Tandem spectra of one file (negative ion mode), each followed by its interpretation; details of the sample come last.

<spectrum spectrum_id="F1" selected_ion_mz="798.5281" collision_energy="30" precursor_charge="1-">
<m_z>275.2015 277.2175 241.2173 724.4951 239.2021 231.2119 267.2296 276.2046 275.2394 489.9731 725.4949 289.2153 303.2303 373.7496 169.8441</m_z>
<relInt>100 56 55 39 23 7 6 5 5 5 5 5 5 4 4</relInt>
<annotation>"C18H27O2-" "C18H29O2-" "C15H29O2-" "" "C15H27O2-" "C17H27-" "" "" "" "" "" "" "" "" ""</annotation>
</spectrum>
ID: [M+CH3COO]- of PC 33:4, C41H74NO8P (rule-based lipid annotation). Retention 440 s.

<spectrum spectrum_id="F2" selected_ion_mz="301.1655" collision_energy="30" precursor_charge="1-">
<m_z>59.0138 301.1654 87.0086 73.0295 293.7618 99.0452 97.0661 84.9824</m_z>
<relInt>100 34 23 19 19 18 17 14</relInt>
<annotation>"C2H3O2-" "C15H25O6- precursor" "C3H3O3-" "C3H5O2-" "" "C5H7O2-" "C6H9O-" ""</annotation>
</spectrum>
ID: The ion is C15H25O6-. Retention 440 s.

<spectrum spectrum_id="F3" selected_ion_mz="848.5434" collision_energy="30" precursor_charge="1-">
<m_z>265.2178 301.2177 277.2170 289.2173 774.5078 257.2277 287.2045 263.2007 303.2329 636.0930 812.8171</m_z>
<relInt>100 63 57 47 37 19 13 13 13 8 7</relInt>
<annotation>"C17H29O2-" "C20H29O2-" "C18H29O2-" "C19H29O2-" "C44H73NO8P- (C3H6O2 lost)" "C19H29-" "" "C17H27O2-" "C20H31O2-" "" ""</annotation>
</spectrum>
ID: [M+CH3COO]- of PC 37:7, C45H76NO8P (rule-based lipid annotation). Retention 440 s.

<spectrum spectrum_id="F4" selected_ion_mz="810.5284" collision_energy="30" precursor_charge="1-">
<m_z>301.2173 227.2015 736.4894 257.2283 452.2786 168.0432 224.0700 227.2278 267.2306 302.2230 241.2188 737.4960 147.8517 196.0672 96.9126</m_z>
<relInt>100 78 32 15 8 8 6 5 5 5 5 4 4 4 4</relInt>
<annotation>"C20H29O2-" "C14H27O2-" "" "C19H29-" "C21H43NO7P-" "C4H11NO4P-" "C7H15NO5P-" "" "" "" "" "" "" "" ""</annotation>
</spectrum>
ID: PC 14:0_20:5, C42H74NO8P, [M+CH3COO]-; phosphatidylcholine by its class-specific fragments. Retention 440 s.

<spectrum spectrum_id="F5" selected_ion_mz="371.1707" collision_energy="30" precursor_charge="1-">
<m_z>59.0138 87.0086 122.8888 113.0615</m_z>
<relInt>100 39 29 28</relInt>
<annotation>"C2H3O2-" "C3H3O3-" "" "C6H9O2-"</annotation>
</spectrum>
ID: The ion is C18H27O8-. Retention 440 s.

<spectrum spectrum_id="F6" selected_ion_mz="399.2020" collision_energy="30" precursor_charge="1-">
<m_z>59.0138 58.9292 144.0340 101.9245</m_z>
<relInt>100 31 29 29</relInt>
<annotation>"C2H3O2-" "" "" ""</annotation>
</spectrum>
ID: The ion is C20H31O8-. Retention 441 s.

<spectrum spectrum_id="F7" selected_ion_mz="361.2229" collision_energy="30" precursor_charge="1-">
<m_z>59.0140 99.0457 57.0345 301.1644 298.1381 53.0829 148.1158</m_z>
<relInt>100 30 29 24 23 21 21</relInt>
<annotation>"C2H3O2-" "C5H7O2-" "C3H5O-" "" "" "" ""</annotation>
</spectrum>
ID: The ion is C18H33O7-. Retention 441 s.

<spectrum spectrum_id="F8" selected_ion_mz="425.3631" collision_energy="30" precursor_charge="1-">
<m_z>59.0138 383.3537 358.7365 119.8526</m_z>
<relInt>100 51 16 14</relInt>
<annotation>"C2H3O2-" "C24H47O3- (C2H2O lost)" "" ""</annotation>
</spectrum>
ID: The ion is C26H49O4-. Retention 441 s.
Ranked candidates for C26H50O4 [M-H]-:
  26% 2-(acetyloxy)tetracosanoic acid, CCCCCCCCCCCCCCCCCCCCCCC(OC(C)=O)C(=O)O
  74% something else

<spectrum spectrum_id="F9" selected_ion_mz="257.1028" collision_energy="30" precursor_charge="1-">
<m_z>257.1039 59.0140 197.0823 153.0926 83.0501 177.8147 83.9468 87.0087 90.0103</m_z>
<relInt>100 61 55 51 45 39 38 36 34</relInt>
<annotation>"C12H17O6- precursor" "C2H3O2- (C10H14O4 lost)" "C10H13O4- (C2H4O2 lost)" "C9H13O2- (C3H4O4 lost)" "C5H7O- (C7H10O5 lost)" "" "" "C3H3O3- (C9H14O3 lost)" ""</annotation>
</spectrum>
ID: The ion is C12H17O6-. Retention 442 s.

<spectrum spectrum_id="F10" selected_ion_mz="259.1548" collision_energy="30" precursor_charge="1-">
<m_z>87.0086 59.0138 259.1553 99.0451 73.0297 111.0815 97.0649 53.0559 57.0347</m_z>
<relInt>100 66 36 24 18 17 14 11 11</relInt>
<annotation>"C3H3O3- (C10H20O2 lost)" "C2H3O2-" "C13H23O5- precursor" "C5H7O2- (C8H16O3 lost)" "C3H5O2- (C10H18O3 lost)" "C7H11O- (C6H12O4 lost)" "C6H9O- (C7H14O4 lost)" "" "C3H5O-"</annotation>
</spectrum>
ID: The ion is C13H23O5-. Retention 442 s.

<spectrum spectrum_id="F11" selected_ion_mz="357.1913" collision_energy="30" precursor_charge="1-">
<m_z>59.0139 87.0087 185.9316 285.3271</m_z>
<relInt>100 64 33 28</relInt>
<annotation>"C2H3O2-" "C3H3O3-" "" ""</annotation>
</spectrum>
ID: The ion is C18H29O7-. Retention 442 s.

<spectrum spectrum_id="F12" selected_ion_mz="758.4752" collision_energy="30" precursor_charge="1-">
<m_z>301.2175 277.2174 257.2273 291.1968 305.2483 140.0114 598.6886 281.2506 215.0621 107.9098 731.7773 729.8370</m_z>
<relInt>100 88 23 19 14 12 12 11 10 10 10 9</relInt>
<annotation>"C20H29O2-" "C18H29O2-" "C19H29-" "C18H27O3-" "C20H33O2-" "C2H7NO4P-" "" "" "" "" "" ""</annotation>
</spectrum>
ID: phosphatidylethanolamine; PE 18:3_20:5; C43H70NO8P; [M-H]-. Retention 442 s.

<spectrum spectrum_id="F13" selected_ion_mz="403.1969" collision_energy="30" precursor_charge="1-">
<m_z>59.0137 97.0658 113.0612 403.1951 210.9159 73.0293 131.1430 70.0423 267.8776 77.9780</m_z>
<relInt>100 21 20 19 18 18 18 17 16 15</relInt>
<annotation>"C2H3O2-" "C6H9O-" "C6H9O2-" "C19H31O9- precursor" "" "C3H5O2-" "" "" "" ""</annotation>
</spectrum>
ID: The ion is C19H31O9-. Retention 442 s.

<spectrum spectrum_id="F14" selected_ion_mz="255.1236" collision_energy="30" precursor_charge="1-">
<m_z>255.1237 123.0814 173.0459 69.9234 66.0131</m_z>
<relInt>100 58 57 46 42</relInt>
<annotation>"C13H19O5- precursor" "C8H11O- (C5H8O4 lost)" "C7H9O5- (C6H10 lost)" "" ""</annotation>
</spectrum>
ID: The ion is C13H19O5-. Retention 442 s.

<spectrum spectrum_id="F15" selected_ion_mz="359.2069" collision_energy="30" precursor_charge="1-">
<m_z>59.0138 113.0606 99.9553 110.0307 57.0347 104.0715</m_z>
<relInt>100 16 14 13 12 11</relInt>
<annotation>"C2H3O2-" "C6H9O2-" "" "" "C3H5O-" ""</annotation>
</spectrum>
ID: The ion is C18H31O7-. Retention 442 s.

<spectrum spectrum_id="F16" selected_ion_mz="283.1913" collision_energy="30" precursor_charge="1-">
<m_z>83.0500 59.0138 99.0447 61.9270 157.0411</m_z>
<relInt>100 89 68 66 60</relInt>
<annotation>"C5H7O-" "C2H3O2-" "C5H7O2- (C11H20O2 lost)" "" ""</annotation>
</spectrum>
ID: The ion is C16H27O4-. Retention 442 s.

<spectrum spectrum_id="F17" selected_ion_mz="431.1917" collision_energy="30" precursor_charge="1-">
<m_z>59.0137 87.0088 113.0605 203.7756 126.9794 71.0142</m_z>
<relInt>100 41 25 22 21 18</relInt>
<annotation>"C2H3O2-" "C3H3O3-" "C6H9O2-" "" "" "C3H3O2-"</annotation>
</spectrum>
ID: The ion is C20H31O10-. Retention 442 s.

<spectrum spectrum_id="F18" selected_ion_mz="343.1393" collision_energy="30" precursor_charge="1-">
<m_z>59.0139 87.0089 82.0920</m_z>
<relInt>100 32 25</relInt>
<annotation>"C2H3O2-" "C3H3O3-" ""</annotation>
</spectrum>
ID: The ion is C16H23O8-. Retention 442 s.

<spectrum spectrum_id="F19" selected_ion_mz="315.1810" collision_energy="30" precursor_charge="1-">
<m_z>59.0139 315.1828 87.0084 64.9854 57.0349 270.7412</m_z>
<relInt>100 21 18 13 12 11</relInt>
<annotation>"C2H3O2-" "C16H27O6- precursor" "C3H3O3-" "" "C3H5O-" ""</annotation>
</spectrum>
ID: The ion is C16H27O6-. Retention 442 s.

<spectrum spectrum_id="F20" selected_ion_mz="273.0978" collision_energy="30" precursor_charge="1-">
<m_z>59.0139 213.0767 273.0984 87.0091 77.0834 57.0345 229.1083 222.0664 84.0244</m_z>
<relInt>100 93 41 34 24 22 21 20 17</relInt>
<annotation>"C2H3O2-" "C10H13O5- (C2H4O2 lost)" "C12H17O7- precursor" "C3H3O3- (C9H14O4 lost)" "" "C3H5O-" "C11H17O5- (CO2 lost)" "" ""</annotation>
</spectrum>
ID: The ion is C12H17O7-. Retention 443 s.

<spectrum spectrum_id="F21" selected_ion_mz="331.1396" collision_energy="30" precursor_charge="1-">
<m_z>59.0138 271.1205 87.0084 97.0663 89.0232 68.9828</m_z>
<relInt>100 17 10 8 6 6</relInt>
<annotation>"C2H3O2-" "" "C3H3O3-" "C6H9O-" "" ""</annotation>
</spectrum>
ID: The ion is C15H23O8-. Retention 443 s.

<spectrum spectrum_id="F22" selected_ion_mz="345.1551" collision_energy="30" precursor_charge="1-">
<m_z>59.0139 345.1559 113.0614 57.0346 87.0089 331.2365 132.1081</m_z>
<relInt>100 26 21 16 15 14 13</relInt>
<annotation>"C2H3O2-" "C16H25O8- precursor" "C6H9O2-" "C3H5O-" "C3H3O3-" "" ""</annotation>
</spectrum>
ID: The ion is C16H25O8-. Retention 443 s.

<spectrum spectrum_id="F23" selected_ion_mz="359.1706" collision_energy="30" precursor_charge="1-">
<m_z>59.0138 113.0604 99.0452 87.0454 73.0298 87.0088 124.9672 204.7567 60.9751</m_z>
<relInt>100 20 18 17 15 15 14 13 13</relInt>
<annotation>"C2H3O2-" "C6H9O2-" "C5H7O2-" "C4H7O2-" "C3H5O2-" "C3H3O3-" "" "" ""</annotation>
</spectrum>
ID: The ion is C17H27O8-. Retention 443 s.

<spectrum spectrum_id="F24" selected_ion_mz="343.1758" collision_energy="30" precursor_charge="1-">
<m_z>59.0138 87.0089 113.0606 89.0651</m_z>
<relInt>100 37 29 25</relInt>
<annotation>"C2H3O2-" "C3H3O3-" "C6H9O2-" ""</annotation>
</spectrum>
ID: The ion is C17H27O7-. Retention 443 s.

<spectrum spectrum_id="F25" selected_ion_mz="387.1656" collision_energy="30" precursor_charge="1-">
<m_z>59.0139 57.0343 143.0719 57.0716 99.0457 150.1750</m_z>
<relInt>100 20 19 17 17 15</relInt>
<annotation>"C2H3O2-" "C3H5O-" "C7H11O3-" "C4H9-" "C5H7O2-" ""</annotation>
</spectrum>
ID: The ion is C18H27O9-. Retention 443 s.

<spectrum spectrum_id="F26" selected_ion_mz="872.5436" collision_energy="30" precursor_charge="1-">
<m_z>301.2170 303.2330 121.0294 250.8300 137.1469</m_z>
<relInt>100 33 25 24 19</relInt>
<annotation>"C20H29O2-" "C20H31O2-" "C7H5O2-" "" ""</annotation>
</spectrum>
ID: Ion C49H79NO10P-, likely [M+HCOO]- of C48H78NO8P; structure open. Likely class: Glycerophospholipids. Retention 444 s.

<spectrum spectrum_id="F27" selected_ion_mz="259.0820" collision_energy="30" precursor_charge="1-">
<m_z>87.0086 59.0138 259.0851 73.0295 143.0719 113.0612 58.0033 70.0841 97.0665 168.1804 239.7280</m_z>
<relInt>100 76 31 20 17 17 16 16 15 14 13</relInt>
<annotation>"C3H3O3- (C8H12O4 lost)" "C2H3O2-" "C11H15O7- precursor" "C3H5O2- (C8H10O5 lost)" "C7H11O3- (C4H4O4 lost)" "C6H9O2- (C5H6O5 lost)" "" "" "C6H9O- (C5H6O6 lost)" "" ""</annotation>
</spectrum>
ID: The ion is C11H15O7-. Retention 444 s.

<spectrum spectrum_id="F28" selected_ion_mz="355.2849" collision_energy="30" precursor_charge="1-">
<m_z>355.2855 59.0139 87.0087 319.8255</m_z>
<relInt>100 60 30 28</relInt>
<annotation>"C21H39O4- precursor" "C2H3O2-" "C3H3O3-" ""</annotation>
</spectrum>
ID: The ion is C21H39O4-. Retention 444 s.

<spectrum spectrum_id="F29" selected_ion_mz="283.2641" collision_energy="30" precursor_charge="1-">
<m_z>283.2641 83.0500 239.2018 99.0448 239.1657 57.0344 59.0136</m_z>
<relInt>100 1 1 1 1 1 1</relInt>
<annotation>"C18H35O2- precursor" "C5H7O-" "C15H27O2- (C3H8 lost)" "C5H7O2- (C13H28 lost)" "" "C3H5O-" "C2H3O2-"</annotation>
</spectrum>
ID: Ion C18H35O2-, likely [M-H]- of C18H36O2; structure open. Likely class: Fatty Acyls. Retention 444 s.

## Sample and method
Species: Caenorhabditis elegans
MS platform: Thermo Orbitrap ID-X Tribrid
This injection: genotype: osm-8(dr170) ptr-23(dr180) double mutant; medium: NGM plates with OP50, 51 mM NaCl; time: day 1 adult; method: negative mode lipidomics, C18; material: whole worms (day 1 adults); chromatography: Reversed phase; Thermo Accucore Vanquish C18+ UHPLC (100 x 2.1mm, 1.5um)
Title: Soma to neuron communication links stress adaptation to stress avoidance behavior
